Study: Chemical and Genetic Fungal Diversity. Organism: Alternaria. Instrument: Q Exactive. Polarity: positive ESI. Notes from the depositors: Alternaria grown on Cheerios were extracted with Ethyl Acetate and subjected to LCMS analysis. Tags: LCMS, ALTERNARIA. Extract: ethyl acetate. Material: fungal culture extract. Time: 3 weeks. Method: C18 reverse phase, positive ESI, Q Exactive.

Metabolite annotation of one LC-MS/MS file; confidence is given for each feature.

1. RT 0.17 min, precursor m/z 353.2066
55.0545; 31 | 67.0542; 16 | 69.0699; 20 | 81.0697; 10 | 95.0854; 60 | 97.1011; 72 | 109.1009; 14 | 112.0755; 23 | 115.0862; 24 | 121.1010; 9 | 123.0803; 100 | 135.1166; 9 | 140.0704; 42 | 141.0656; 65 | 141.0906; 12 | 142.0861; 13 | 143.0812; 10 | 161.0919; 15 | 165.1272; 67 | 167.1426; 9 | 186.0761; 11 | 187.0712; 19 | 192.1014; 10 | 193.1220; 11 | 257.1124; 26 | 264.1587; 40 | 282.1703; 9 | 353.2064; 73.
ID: Ion formula C18H29N2O5+; adduct and structure open.
Assigned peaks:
m/z 55.0545 C4H7+
m/z 67.0542 C5H7+
m/z 69.0699 C5H9+
m/z 81.0697 C6H9+
m/z 95.0854 C7H11+
m/z 97.1011 C7H13+
m/z 109.1009 C8H13+
m/z 112.0755 C6H10NO+
m/z 115.0862 C5H11N2O+
m/z 123.0803 C8H11O+
m/z 135.1166 C10H15+
m/z 140.0704 C7H10NO2+
m/z 141.0656 C6H9N2O2+
m/z 141.0906 C8H13O2+
m/z 142.0861 C7H12NO2+
m/z 143.0812 C6H11N2O2+
m/z 161.0919 C6H13N2O3+
m/z 165.1272 C11H17O+
m/z 167.1426 C11H19O+
m/z 186.0761 C8H12NO4+
m/z 187.0712 C7H11N2O4+
m/z 192.1014 C11H14NO2+
m/z 193.1220 C12H17O2+
m/z 257.1124 C11H17N2O5+ (C7H12 lost)
m/z 264.1587 C15H22NO3+ (C3H7NO2 lost)
m/z 282.1703 C15H24NO4+ (C3H5NO lost)
m/z 353.2064 precursor

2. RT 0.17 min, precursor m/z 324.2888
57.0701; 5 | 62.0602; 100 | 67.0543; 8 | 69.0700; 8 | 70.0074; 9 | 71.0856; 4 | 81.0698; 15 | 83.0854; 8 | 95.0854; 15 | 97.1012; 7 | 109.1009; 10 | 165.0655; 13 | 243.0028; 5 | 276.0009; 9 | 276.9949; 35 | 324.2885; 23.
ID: Level 3: NAE 18:2 | C20H37NO2 | [M+H]+. Double-bond position and branching are not determined.
Assigned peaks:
m/z 57.0701 C4H9+
m/z 62.0602 C2H8NO+
m/z 67.0543 C5H7+
m/z 69.0700 C5H9+
m/z 71.0856 C5H11+
m/z 81.0698 C6H9+
m/z 83.0854 C6H11+
m/z 95.0854 C7H11+
m/z 97.1012 C7H13+
m/z 109.1009 C8H13+
m/z 324.2885 precursor

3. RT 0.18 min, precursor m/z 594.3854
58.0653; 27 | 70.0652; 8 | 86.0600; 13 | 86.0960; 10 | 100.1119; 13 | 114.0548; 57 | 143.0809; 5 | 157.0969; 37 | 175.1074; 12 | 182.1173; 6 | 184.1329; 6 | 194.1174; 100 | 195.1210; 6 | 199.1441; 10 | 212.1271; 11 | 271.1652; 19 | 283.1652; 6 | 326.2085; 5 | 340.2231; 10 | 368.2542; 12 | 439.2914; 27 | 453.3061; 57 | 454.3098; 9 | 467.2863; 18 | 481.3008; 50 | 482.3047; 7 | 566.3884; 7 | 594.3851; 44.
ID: Likely formula C30H51N5O7 ([M+H]+, ion C30H52N5O7+). Likely class: Peptidomimetics.
Assigned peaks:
m/z 58.0653 C3H8N+
m/z 70.0652 C4H8N+
m/z 86.0600 C4H8NO+
m/z 86.0960 C5H12N+
m/z 100.1119 C6H14N+
m/z 114.0548 C5H8NO2+
m/z 143.0809 C6H11N2O2+
m/z 157.0969 C7H13N2O2+
m/z 175.1074 C7H15N2O3+
m/z 182.1173 C10H16NO2+
m/z 184.1329 C10H18NO2+
m/z 194.1174 C11H16NO2+
m/z 199.1441 C10H19N2O2+
m/z 212.1271 C11H18NO3+
m/z 271.1652 C13H23N2O4+
m/z 283.1652 C14H23N2O4+
m/z 340.2231 C17H30N3O4+
m/z 368.2542 C19H34N3O4+
m/z 439.2914 C22H39N4O5+
m/z 453.3061 C23H41N4O5+
m/z 467.2863 C23H39N4O6+
m/z 481.3008 C24H41N4O6+
m/z 594.3851 precursor
Candidates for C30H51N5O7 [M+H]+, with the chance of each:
Destruxin B, CCC(C)C1N=C(O)C2CCCN2C(=O)C(CC(C)C)OC(=O)CCN=C(O)C(C)N(C)C(=O)C(C(C)C)N(C)C1=O: 0.10
Bursaphelocide-B, CCC(C)C1N=C(O)C2CCCN2C(=O)C(C(C)CC)OC(=O)CCN=C(O)C(C)N(C)C(=O)C(C(C)C)N(C)C1=O: 0.05
none of these: 0.85

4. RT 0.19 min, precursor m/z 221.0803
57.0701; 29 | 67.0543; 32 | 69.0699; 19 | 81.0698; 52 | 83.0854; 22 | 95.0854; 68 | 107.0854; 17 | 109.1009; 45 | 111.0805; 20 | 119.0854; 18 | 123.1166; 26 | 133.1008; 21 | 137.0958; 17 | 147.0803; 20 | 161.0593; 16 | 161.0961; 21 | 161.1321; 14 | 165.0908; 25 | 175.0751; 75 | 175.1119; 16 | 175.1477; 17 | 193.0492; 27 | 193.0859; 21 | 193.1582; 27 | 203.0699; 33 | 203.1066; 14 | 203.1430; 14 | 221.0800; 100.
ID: Ion formula C12H13O4+; adduct and structure open.
Assigned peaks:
m/z 57.0701 C4H9+
m/z 67.0543 C5H7+
m/z 69.0699 C5H9+
m/z 81.0698 C6H9+
m/z 107.0854 C8H11+
m/z 119.0854 C9H11+
m/z 133.1008 C10H13+ (C2O4 lost)
m/z 137.0958 C9H13O+ (C3O3 lost)
m/z 147.0803 C10H11O+ (C2H2O3 lost)
m/z 161.0593 C10H9O2+ (C2H4O2 lost)
m/z 165.0908 C10H13O2+ (C2O2 lost)
m/z 175.0751 C11H11O2+ (CH2O2 lost)
m/z 193.0492 C10H9O4+ (C2H4 lost)
m/z 193.0859 C11H13O3+ (CO lost)
m/z 203.0699 C12H11O3+ (H2O lost)
m/z 221.0800 precursor

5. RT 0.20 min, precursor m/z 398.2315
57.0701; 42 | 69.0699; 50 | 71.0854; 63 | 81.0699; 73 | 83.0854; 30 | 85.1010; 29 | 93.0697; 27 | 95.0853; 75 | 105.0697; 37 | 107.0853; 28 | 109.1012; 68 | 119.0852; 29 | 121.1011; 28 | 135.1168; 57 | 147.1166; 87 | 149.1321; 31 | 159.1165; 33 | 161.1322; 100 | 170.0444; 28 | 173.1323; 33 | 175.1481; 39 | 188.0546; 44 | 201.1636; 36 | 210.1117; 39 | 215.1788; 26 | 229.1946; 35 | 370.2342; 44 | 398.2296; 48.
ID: Best ion formula, uncertain: C24H32NO4+.
Assigned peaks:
m/z 57.0701 C4H9+
m/z 69.0699 C5H9+
m/z 71.0854 C5H11+
m/z 81.0699 C6H9+
m/z 83.0854 C6H11+
m/z 85.1010 C6H13+
m/z 93.0697 C7H9+
m/z 95.0853 C7H11+
m/z 105.0697 C8H9+
m/z 107.0853 C8H11+
m/z 109.1012 C8H13+
m/z 119.0852 C9H11+
m/z 135.1168 C10H15+
m/z 147.1166 C11H15+
m/z 149.1321 C11H17+
m/z 159.1165 C12H15+
m/z 161.1322 C12H17+
m/z 170.0444 C7H8NO4+
m/z 173.1323 C13H17+
m/z 175.1481 C13H19+
m/z 201.1636 C15H21+
m/z 210.1117 C11H16NO3+
m/z 215.1788 C16H23+
m/z 229.1946 C17H25+
m/z 398.2296 precursor
Candidates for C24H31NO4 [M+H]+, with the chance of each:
CC=CC=CC1C=CC2CC(C)CCC2C1(C)C(=O)c1c(O)[nH]c(C(C)=O)c1O: 0.10
none of these: 0.90

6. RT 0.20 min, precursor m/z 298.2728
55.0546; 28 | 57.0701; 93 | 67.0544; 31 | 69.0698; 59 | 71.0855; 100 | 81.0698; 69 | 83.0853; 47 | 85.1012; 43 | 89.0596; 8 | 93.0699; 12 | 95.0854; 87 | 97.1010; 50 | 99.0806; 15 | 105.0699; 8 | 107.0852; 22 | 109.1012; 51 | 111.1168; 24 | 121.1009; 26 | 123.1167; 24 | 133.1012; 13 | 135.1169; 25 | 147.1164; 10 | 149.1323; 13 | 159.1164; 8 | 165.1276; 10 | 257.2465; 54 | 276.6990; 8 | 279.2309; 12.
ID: Ion formula C18H36NO2+; adduct and structure open.
Assigned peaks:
m/z 55.0546 C4H7+
m/z 57.0701 C4H9+
m/z 67.0544 C5H7+
m/z 69.0698 C5H9+
m/z 71.0855 C5H11+
m/z 81.0698 C6H9+
m/z 83.0853 C6H11+
m/z 85.1012 C6H13+
m/z 93.0699 C7H9+
m/z 95.0854 C7H11+
m/z 97.1010 C7H13+
m/z 99.0806 C6H11O+
m/z 105.0699 C8H9+
m/z 107.0852 C8H11+
m/z 109.1012 C8H13+
m/z 111.1168 C8H15+
m/z 123.1167 C9H15+
m/z 133.1012 C10H13+
m/z 135.1169 C10H15+
m/z 147.1164 C11H15+
m/z 149.1323 C11H17+
m/z 159.1164 C12H15+
m/z 257.2465 C16H33O2+ (C2H3N lost)

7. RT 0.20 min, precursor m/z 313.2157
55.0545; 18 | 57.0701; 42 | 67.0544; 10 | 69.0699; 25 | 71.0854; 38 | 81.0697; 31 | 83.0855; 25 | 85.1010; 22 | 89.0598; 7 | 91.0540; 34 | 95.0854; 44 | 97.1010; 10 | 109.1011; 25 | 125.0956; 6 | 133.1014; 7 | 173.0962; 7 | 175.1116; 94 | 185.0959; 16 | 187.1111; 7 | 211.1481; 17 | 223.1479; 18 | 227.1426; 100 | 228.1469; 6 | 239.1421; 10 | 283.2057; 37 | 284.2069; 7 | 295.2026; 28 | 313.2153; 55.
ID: Ion formula C21H29O2+; adduct and structure open.
Assigned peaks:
m/z 55.0545 C4H7+
m/z 57.0701 C4H9+
m/z 67.0544 C5H7+
m/z 69.0699 C5H9+
m/z 71.0854 C5H11+
m/z 81.0697 C6H9+
m/z 83.0855 C6H11+
m/z 85.1010 C6H13+
m/z 91.0540 C7H7+
m/z 95.0854 C7H11+
m/z 97.1010 C7H13+
m/z 109.1011 C8H13+
m/z 125.0956 C8H13O+
m/z 133.1014 C10H13+
m/z 173.0962 C12H13O+
m/z 175.1116 C12H15O+
m/z 185.0959 C13H13O+
m/z 187.1111 C13H15O+
m/z 211.1481 C16H19+
m/z 223.1479 C17H19+ (C4H10O2 lost)
m/z 227.1426 C16H19O+ (C5H10O lost)
m/z 239.1421 C17H19O+ (C4H10O lost)
m/z 283.2057 C20H27O+ (CH2O lost)
m/z 313.2153 precursor

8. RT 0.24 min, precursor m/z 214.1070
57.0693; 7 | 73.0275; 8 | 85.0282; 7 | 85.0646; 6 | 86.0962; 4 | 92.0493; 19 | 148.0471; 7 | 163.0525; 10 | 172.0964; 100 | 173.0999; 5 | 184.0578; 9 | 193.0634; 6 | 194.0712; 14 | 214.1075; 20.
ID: Ion formula C10H16NO4+; adduct and structure open.
Assigned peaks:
m/z 57.0693 C4H9+
m/z 73.0275 C3H5O2+
m/z 85.0282 C4H5O2+
m/z 85.0646 C5H9O+
m/z 86.0962 C5H12N+
m/z 92.0493 C6H6N+
m/z 172.0964 C8H14NO3+ (C2H2O lost)
m/z 214.1075 precursor

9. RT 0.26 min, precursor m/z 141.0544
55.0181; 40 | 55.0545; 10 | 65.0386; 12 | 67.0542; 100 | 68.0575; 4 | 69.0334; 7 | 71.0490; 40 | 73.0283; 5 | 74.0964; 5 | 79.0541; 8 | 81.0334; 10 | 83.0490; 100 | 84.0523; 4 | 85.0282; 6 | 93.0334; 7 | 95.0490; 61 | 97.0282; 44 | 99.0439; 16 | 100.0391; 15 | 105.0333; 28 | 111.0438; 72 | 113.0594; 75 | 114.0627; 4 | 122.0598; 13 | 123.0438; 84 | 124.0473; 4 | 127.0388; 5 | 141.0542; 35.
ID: Ion formula C7H9O3+; adduct and structure open.
Assigned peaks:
m/z 55.0181 C3H3O+ (C4H6O2 lost)
m/z 55.0545 C4H7+ (C3H2O3 lost)
m/z 65.0386 C5H5+ (C2H4O3 lost)
m/z 67.0542 C5H7+ (C2H2O3 lost)
m/z 69.0334 C4H5O+ (C3H4O2 lost)
m/z 71.0490 C4H7O+ (C3H2O2 lost)
m/z 73.0283 C3H5O2+ (C4H4O lost)
m/z 79.0541 C6H7+ (CH2O3 lost)
m/z 81.0334 C5H5O+ (C2H4O2 lost)
m/z 83.0490 C5H7O+ (C2H2O2 lost)
m/z 85.0282 C4H5O2+ (C3H4O lost)
m/z 93.0334 C6H5O+ (CH4O2 lost)
m/z 95.0490 C6H7O+ (CH2O2 lost)
m/z 97.0282 C5H5O2+ (C2H4O lost)
m/z 99.0439 C5H7O2+ (C2H2O lost)
m/z 105.0333 C7H5O+ (2 H2O lost)
m/z 111.0438 C6H7O2+ (CH2O lost)
m/z 113.0594 C6H9O2+ (CO lost)
m/z 123.0438 C7H7O2+ (H2O lost)
m/z 127.0388 C6H7O3+ (CH2 lost)
m/z 141.0542 precursor

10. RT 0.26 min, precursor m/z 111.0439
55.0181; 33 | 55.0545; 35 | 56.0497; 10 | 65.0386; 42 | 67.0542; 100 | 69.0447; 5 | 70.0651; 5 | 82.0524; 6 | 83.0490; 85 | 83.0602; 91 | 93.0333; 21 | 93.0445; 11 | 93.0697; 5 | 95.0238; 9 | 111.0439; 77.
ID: Ion formula C6H7O2+; adduct and structure open.
Assigned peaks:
m/z 55.0181 C3H3O+ (C3H4O lost)
m/z 55.0545 C4H7+ (C2O2 lost)
m/z 65.0386 C5H5+ (CH2O2 lost)
m/z 67.0542 C5H7+ (CO2 lost)
m/z 83.0490 C5H7O+ (CO lost)
m/z 93.0333 C6H5O+ (H2O lost)
m/z 111.0439 precursor

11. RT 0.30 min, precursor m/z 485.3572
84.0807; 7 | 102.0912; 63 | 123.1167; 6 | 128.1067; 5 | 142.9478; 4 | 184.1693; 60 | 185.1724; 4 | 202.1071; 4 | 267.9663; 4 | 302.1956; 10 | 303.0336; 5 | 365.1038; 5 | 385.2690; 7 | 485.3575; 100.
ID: Likely formula C26H48N2O6 ([M+H]+, ion C26H49N2O6+).
Assigned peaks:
m/z 84.0807 C5H10N+
m/z 102.0912 C5H12NO+
m/z 123.1167 C9H15+
m/z 128.1067 C7H14NO+
m/z 184.1693 C11H22NO+
m/z 202.1071 C9H16NO4+
m/z 302.1956 C15H28NO5+
m/z 385.2690 C20H37N2O5+
m/z 485.3575 precursor
Candidates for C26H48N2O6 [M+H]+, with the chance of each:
CC1(C)CC(OC(=O)CCC(=O)OC2CC(C)(C)N(CCO)C(C)(C)C2)CC(C)(C)N1CCO: 0.31
CC1(C)CC(O)CC(C)(C)N1CCOC(=O)CCC(=O)OCCN1C(C)(C)CC(O)CC1(C)C (in silico): 0.05
CCON1C(C)(C)CC(OC(=O)CCC(=O)OC2CC(C)(C)N(OCC)C(C)(C)C2)CC1(C)C: 0.04
CC(O)N1C(C)(C)CC(OC(=O)CCC(=O)OC2CC(C)(C)N(C(C)O)C(C)(C)C2)CC1(C)C: 0.03
none of these: 0.57

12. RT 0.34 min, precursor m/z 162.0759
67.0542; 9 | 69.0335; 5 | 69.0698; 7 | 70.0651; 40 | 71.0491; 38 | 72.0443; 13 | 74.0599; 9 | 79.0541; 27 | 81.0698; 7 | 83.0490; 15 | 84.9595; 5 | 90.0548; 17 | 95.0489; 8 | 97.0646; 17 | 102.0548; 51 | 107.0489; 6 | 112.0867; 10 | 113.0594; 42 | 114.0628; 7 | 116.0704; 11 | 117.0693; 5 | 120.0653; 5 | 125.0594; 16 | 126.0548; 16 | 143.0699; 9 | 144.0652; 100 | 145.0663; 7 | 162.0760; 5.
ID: Likely formula C6H11NO4 ([M+H]+, ion C6H12NO4+).
Assigned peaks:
m/z 67.0542 C5H7+ (CH5NO4 lost)
m/z 69.0335 C4H5O+ (C2H7NO3 lost)
m/z 69.0698 C5H9+ (CH3NO4 lost)
m/z 70.0651 C4H8N+ (C2H4O4 lost)
m/z 71.0491 C4H7O+ (C2H5NO3 lost)
m/z 72.0443 C3H6NO+ (C3H6O3 lost)
m/z 74.0599 C3H8NO+ (C3H4O3 lost)
m/z 83.0490 C5H7O+ (CH5NO3 lost)
m/z 90.0548 C3H8NO2+ (C3H4O2 lost)
m/z 102.0548 C4H8NO2+ (C2H4O2 lost)
m/z 116.0704 C5H10NO2+ (CH2O2 lost)
m/z 120.0653 C4H10NO3+ (C2H2O lost)
m/z 126.0548 C6H8NO2+ (2 H2O lost)
m/z 144.0652 C6H10NO3+ (H2O lost)
m/z 162.0760 precursor

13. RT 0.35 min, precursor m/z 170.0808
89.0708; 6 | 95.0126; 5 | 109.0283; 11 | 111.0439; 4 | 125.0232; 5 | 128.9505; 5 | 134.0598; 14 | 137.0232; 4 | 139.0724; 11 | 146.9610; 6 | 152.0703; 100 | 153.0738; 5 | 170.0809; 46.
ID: Likely formula C8H11NO3 ([M+H]+, ion C8H12NO3+).
Assigned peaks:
m/z 95.0126 C5H3O2+ (C3H9NO lost)
m/z 109.0283 C6H5O2+ (C2H7NO lost)
m/z 111.0439 C6H7O2+ (C2H5NO lost)
m/z 125.0232 C6H5O3+ (C2H7N lost)
m/z 134.0598 C8H8NO+ (2 H2O lost)
m/z 152.0703 C8H10NO2+ (H2O lost)
m/z 170.0809 precursor
Candidates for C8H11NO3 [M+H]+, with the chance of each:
Norepinephrine, NCC(O)c1ccc(O)c(O)c1: 0.17
pyridoxine, Cc1ncc(CO)c(CO)c1O: 0.09
none of these: 0.74

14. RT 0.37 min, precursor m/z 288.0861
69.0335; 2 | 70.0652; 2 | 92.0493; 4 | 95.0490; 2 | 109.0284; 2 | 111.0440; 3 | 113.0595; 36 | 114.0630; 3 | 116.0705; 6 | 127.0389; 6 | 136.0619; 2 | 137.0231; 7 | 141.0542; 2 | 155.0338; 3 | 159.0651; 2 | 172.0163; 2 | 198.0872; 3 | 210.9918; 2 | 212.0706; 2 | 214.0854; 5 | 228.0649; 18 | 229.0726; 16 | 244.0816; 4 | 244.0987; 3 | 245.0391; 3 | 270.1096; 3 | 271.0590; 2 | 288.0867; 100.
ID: Ion formula C15H14NO5+; adduct and structure open.
Assigned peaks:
m/z 69.0335 C4H5O+
m/z 70.0652 C4H8N+
m/z 92.0493 C6H6N+
m/z 95.0490 C6H7O+
m/z 109.0284 C6H5O2+
m/z 111.0440 C6H7O2+
m/z 113.0595 C6H9O2+
m/z 127.0389 C6H7O3+
m/z 137.0231 C7H5O3+
m/z 141.0542 C7H9O3+
m/z 155.0338 C7H7O4+
m/z 212.0706 C13H10NO2+ (C2H4O3 lost)
m/z 214.0854 C13H12NO2+ (C2H2O3 lost)
m/z 228.0649 C13H10NO3+ (C2H4O2 lost)
m/z 229.0726 C13H11NO3+•
m/z 271.0590 C15H11O5+ (NH3 lost)
m/z 288.0867 precursor

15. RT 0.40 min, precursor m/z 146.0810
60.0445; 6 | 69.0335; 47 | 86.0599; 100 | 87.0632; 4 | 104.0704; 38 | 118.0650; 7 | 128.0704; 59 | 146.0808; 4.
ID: Likely formula C6H11NO3 ([M+H]+, ion C6H12NO3+).
Assigned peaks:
m/z 60.0445 C2H6NO+ (C4H6O2 lost)
m/z 69.0335 C4H5O+ (C2H7NO2 lost)
m/z 86.0599 C4H8NO+ (C2H4O2 lost)
m/z 104.0704 C4H10NO2+ (C2H2O lost)
m/z 128.0704 C6H10NO2+ (H2O lost)
m/z 146.0808 precursor
Candidates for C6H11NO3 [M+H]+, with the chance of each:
3-acetamidobutanoic acid, CC(=O)NC(C)CC(=O)O: 0.43
N-[(2R)-1,3-dihydroxybut-3-en-2-yl]acetamide, C=C(O)C(CO)NC(C)=O: 0.04
CC(=O)NC(=O)CC(C)O (in silico): 0.03
none of these: 0.50

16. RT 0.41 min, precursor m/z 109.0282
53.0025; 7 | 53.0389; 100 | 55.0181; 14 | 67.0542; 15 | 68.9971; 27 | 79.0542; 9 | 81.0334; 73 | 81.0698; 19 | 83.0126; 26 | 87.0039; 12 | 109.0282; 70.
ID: Ion formula C6H5O2+; adduct and structure open.
Assigned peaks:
m/z 53.0025 C3HO+ (C3H4O lost)
m/z 53.0389 C4H5+ (C2O2 lost)
m/z 55.0181 C3H3O+ (C3H2O lost)
m/z 68.9971 C3HO2+ (C3H4 lost)
m/z 81.0334 C5H5O+ (CO lost)
m/z 83.0126 C4H3O2+ (C2H2 lost)
m/z 109.0282 precursor
Candidates, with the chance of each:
5-Hydroxymethyl-2-furancarboxaldehyde, O=Cc1ccc(CO)o1 as [M+H-H2O]+: 0.18
1,4-benzoquinone, O=C1C=CC(=O)C=C1 as [M+H]+: 0.04
none of these: 0.78

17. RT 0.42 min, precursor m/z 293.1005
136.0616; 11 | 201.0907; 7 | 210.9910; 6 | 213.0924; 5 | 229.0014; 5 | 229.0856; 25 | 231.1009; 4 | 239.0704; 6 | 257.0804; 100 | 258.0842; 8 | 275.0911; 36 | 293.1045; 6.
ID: Tentative: Altenuene (C15H16O6, [M+H]+), c1c(OC)cc(O)c2c1C1=CC(O)C(O)CC1(C)OC2=O, or a close isomer. (Benzopyrans).
Assigned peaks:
m/z 201.0907 C13H13O2+ (C2H4O4 lost)
m/z 229.0856 C14H13O3+ (CH2O2 + H2O lost)
m/z 231.1009 C14H15O3+ (CH2O3 lost)
m/z 239.0704 C15H11O3+ (3 H2O lost)
m/z 257.0804 C15H13O4+ (2 H2O lost)
m/z 275.0911 C15H15O5+ (H2O lost)
m/z 293.1045 precursor

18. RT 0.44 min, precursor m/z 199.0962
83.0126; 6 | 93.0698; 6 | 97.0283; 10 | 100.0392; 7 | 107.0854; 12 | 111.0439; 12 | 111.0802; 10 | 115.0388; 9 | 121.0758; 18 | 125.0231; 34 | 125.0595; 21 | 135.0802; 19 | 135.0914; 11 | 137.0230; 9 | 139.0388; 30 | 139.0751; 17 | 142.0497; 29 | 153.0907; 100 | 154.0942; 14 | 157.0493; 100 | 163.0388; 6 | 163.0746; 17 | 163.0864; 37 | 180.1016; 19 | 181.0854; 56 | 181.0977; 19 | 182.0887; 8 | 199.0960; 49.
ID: Ion formula C10H15O4+; adduct and structure open.
Assigned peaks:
m/z 83.0126 C4H3O2+
m/z 93.0698 C7H9+
m/z 97.0283 C5H5O2+
m/z 107.0854 C8H11+ (C2H4O4 lost)
m/z 111.0439 C6H7O2+ (C4H8O2 lost)
m/z 111.0802 C7H11O+ (C3H4O3 lost)
m/z 115.0388 C5H7O3+ (C5H8O lost)
m/z 125.0231 C6H5O3+ (C4H10O lost)
m/z 125.0595 C7H9O2+ (C3H6O2 lost)
m/z 135.0802 C9H11O+ (CH2O2 + H2O lost)
m/z 137.0230 C7H5O3+ (C3H10O lost)
m/z 139.0388 C7H7O3+ (C3H8O lost)
m/z 139.0751 C8H11O2+ (C2H4O2 lost)
m/z 153.0907 C9H13O2+ (CH2O2 lost)
m/z 157.0493 C7H9O4+ (C3H6 lost)
m/z 163.0746 C10H11O2+ (2 H2O lost)
m/z 181.0854 C10H13O3+ (H2O lost)
m/z 199.0960 precursor

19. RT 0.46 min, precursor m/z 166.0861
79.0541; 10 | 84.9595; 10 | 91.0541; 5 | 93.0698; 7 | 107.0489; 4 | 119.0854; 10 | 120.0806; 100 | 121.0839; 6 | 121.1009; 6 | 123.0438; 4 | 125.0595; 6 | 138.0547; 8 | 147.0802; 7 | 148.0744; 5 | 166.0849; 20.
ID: Ion formula C9H12NO2+; adduct and structure open.
Assigned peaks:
m/z 79.0541 C6H7+ (C3H5NO2 lost)
m/z 91.0541 C7H7+ (C2H5NO2 lost)
m/z 93.0698 C7H9+ (C2H3NO2 lost)
m/z 107.0489 C7H7O+ (C2H5NO lost)
m/z 120.0806 C8H10N+ (CH2O2 lost)
m/z 123.0438 C7H7O2+ (C2H5N lost)
m/z 125.0595 C7H9O2+ (C2H3N lost)
m/z 138.0547 C7H8NO2+ (C2H4 lost)
m/z 166.0849 precursor

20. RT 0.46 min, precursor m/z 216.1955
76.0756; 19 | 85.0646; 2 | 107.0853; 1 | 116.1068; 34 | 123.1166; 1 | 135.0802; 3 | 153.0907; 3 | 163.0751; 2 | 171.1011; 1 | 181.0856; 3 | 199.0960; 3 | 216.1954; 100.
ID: Likely formula C12H25NO2 ([M+H]+, ion C12H26NO2+).
Assigned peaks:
m/z 76.0756 C3H10NO+
m/z 85.0646 C5H9O+
m/z 107.0853 C8H11+
m/z 116.1068 C6H14NO+
m/z 123.1166 C9H15+ (C3H11NO2 lost)
m/z 216.1954 precursor
Candidates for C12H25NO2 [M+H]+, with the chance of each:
1-(2-hydroxypropyl)-2,2,6,6-tetramethylpiperidin-4-ol, CC(O)CN1C(C)(C)CC(O)CC1(C)C: 0.30
1-(3-hydroxypropyl)-2,2,6,6-tetramethylpiperidin-4-ol, CC1(C)CC(O)CC(C)(C)N1CCCO (in silico): 0.08
1-(2-methoxyethyl)-2,2,6,6-tetramethylpiperidin-4-ol, COCCN1C(C)(C)CC(O)CC1(C)C: 0.04
none of these: 0.58

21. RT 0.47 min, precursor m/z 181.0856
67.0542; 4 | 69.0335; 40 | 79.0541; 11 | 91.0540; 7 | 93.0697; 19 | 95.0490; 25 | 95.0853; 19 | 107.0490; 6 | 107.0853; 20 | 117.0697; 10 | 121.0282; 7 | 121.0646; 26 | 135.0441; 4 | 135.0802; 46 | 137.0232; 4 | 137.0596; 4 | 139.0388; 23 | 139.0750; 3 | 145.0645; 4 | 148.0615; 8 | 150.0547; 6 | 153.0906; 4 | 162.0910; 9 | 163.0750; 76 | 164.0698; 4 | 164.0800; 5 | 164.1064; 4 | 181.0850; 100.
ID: Ion formula C10H13O3+; adduct and structure open. Possibly an in-source product of 18.
Assigned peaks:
m/z 67.0542 C5H7+
m/z 69.0335 C4H5O+
m/z 79.0541 C6H7+
m/z 91.0540 C7H7+ (C3H6O3 lost)
m/z 93.0697 C7H9+ (C3H4O3 lost)
m/z 95.0490 C6H7O+ (C4H6O2 lost)
m/z 95.0853 C7H11+ (C3H2O3 lost)
m/z 107.0490 C7H7O+ (C3H6O2 lost)
m/z 107.0853 C8H11+ (C2H2O3 lost)
m/z 117.0697 C9H9+ (CH2O2 + H2O lost)
m/z 121.0282 C7H5O2+ (C3H8O lost)
m/z 121.0646 C8H9O+ (C2H4O2 lost)
m/z 135.0441 C8H7O2+ (C2H6O lost)
m/z 135.0802 C9H11O+ (CH2O2 lost)
m/z 137.0232 C7H5O3+ (C3H8 lost)
m/z 137.0596 C8H9O2+ (C2H4O lost)
m/z 139.0388 C7H7O3+ (C3H6 lost)
m/z 139.0750 C8H11O2+ (C2H2O lost)
m/z 145.0645 C10H9O+ (2 H2O lost)
m/z 153.0906 C9H13O2+ (CO lost)
m/z 163.0750 C10H11O2+ (H2O lost)
m/z 181.0850 precursor

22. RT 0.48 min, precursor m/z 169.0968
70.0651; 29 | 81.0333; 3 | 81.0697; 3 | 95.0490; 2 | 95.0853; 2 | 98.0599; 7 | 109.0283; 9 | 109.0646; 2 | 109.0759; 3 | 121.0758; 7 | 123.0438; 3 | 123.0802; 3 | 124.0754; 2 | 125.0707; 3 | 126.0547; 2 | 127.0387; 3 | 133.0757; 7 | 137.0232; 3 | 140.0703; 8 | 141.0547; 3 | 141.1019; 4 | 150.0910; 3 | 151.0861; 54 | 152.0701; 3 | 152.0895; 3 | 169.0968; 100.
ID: Best ion formula, uncertain: C8H13N2O2+.
Assigned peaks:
m/z 70.0651 C4H8N+ (C4H5NO2 lost)
m/z 81.0333 C5H5O+ (C3H8N2O lost)
m/z 81.0697 C6H9+ (C2H4N2O2 lost)
m/z 95.0490 C6H7O+ (C2H6N2O lost)
m/z 95.0853 C7H11+ (CH2N2O2 lost)
m/z 98.0599 C5H8NO+ (C3H5NO lost)
m/z 109.0283 C6H5O2+ (C2H8N2 lost)
m/z 109.0646 C7H9O+ (CH4N2O lost)
m/z 109.0759 C6H9N2+ (C2H4O2 lost)
m/z 121.0758 C7H9N2+ (CH4O2 lost)
m/z 123.0438 C7H7O2+ (CH6N2 lost)
m/z 124.0754 C7H10NO+ (CH3NO lost)
m/z 125.0707 C6H9N2O+ (C2H4O lost)
m/z 126.0547 C6H8NO2+ (C2H5N lost)
m/z 133.0757 C8H9N2+ (2 H2O lost)
m/z 140.0703 C7H10NO2+ (CH3N lost)
m/z 141.1019 C7H13N2O+ (CO lost)
m/z 151.0861 C8H11N2O+ (H2O lost)
m/z 152.0701 C8H10NO2+ (NH3 lost)
m/z 169.0968 precursor
